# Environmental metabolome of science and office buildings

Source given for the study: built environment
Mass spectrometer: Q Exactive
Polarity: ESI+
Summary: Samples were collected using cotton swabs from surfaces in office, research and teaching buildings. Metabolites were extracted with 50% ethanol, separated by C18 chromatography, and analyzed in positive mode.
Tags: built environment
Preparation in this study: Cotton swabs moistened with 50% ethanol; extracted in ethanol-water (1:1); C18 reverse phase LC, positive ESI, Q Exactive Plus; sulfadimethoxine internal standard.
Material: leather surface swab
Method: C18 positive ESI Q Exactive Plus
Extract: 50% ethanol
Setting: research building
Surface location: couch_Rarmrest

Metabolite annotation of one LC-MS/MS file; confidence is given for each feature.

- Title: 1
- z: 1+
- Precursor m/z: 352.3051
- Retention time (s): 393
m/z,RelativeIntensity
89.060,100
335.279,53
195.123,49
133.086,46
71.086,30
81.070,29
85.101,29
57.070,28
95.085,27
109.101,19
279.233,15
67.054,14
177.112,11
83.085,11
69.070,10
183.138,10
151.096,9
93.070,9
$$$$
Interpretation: Assigned ions: 335.279 C18H39O5+, 195.123 C8H19O5+. C18H42NO5+; most likely C18H38O5 as [M+NH4]+. No structure assigned. Class: Organooxygen compounds.
Ranked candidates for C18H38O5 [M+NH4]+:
  2-[2-[2-(2-decoxyethoxy)ethoxy]ethoxy]ethanol, CCCCCCCCCCOCCOCCOCCOCCO, p=0.43
  2-[2-[2-[2-(8-methylnonoxy)ethoxy]ethoxy]ethoxy]ethanol, CC(C)CCCCCCCOCCOCCOCCOCCO, p=0.06
  something else, p=0.51

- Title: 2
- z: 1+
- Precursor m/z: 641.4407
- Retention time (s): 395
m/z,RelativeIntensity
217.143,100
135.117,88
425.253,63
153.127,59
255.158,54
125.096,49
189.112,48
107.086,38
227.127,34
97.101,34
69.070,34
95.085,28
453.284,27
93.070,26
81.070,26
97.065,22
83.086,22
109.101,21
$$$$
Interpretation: Ion formula probably C39H61O7+. Another ion of the same compound would help confirm this.

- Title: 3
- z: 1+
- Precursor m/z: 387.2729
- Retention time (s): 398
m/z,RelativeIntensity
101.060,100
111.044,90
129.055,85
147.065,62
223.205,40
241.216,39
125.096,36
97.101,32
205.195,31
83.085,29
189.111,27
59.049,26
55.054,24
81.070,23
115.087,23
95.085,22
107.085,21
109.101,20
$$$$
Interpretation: C21H39O6+; most likely C21H38O6 as [M+H]+. No structure assigned. Class: Fatty Acyls.
